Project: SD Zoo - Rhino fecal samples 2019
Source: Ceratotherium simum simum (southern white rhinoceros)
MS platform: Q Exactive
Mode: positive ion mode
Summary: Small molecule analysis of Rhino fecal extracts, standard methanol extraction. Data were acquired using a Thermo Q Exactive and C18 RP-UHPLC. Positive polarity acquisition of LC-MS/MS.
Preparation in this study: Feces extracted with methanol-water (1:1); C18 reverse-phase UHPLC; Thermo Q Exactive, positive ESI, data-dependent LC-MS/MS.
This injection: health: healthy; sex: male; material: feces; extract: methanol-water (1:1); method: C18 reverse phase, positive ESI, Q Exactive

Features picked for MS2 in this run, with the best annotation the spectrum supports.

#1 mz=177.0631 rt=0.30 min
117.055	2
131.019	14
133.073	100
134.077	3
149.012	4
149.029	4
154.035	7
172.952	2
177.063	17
C7H10N2NaO2+; most likely C7H10N2O2 as [M+Na]+. No structure assigned. This ion alone may not settle the call. (p = 0.92).
Peak formulas, by exact mass: 177.063 C7H10N2NaO2+ (precursor); 133.073 C6H10N2Na+ (loss of CO2)

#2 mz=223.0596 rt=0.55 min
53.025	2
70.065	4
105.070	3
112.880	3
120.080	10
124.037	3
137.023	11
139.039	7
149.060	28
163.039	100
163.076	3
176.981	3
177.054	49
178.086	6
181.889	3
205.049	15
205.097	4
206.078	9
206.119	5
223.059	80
C11H11O5+; most likely C11H10O5 as [M+H]+. No structure assigned. (p = 0.82).
Peak formulas, by exact mass: 223.059 C11H11O5+ (precursor); 205.049 C11H9O4+ (loss of H2O); 177.054 C10H9O3+ (loss of CH2O2); 163.039 C9H7O3+ (loss of C2H4O2); 149.060 C9H9O2+ (loss of C2H2O3); 139.039 C7H7O3+ (loss of C4H4O2); 137.023 C7H5O3+ (loss of C4H6O2)

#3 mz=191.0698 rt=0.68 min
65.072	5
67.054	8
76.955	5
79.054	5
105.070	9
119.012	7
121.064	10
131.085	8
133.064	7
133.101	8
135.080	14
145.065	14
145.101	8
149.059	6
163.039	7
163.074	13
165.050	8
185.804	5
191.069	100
Composition C11H11O3+; not identified further. (p = 0.98).
Peak formulas, by exact mass: 191.069 C11H11O3+ (precursor); 163.074 C10H11O2+ (loss of CO); 163.039 C9H7O3+ (loss of C2H4); 149.059 C9H9O2+ (loss of C2H2O); 145.065 C10H9O+ (loss of CH2O2); 135.080 C9H11O+ (loss of C2O2); 133.064 C9H9O+ (loss of C2H2O2); 121.064 C8H9O+ (loss of C3H2O2); 105.070 C8H9+ (loss of C3H2O3); 79.054 C6H7+; 67.054 C5H7+

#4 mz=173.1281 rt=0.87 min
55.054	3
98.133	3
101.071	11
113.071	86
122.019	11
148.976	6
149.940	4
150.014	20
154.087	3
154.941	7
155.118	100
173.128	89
C8H17N2O2+; most likely C8H16N2O2 as [M+H]+. No structure assigned. (p = 0.99).
Chance of each structure for C8H16N2O2 [M+H]+: 1-(3-hydroxybutyl)-1,3-diazinan-2-one, CC(O)CCN1CCCNC1=O, p=0.21; other, p=0.79
Peak formulas, by exact mass: 173.128 C8H17N2O2+ (precursor); 155.118 C8H15N2O+ (loss of H2O); 113.071 C5H9N2O+ (loss of C3H8O); 101.071 C4H9N2O+ (loss of C4H8O)

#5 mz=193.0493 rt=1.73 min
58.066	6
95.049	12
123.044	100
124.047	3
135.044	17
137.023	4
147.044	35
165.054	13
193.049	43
C10H9O4+; most likely C10H8O4 as [M+H]+. No structure assigned. (p = 0.88).
Peak formulas, by exact mass: 193.049 C10H9O4+ (precursor); 165.054 C9H9O3+ (loss of CO); 147.044 C9H7O2+ (loss of CH2O2); 137.023 C7H5O3+ (loss of C3H4O); 135.044 C8H7O2+ (loss of C2H2O2); 123.044 C7H7O2+ (loss of C3H2O2); 95.049 C6H7O+ (loss of C4H2O3)
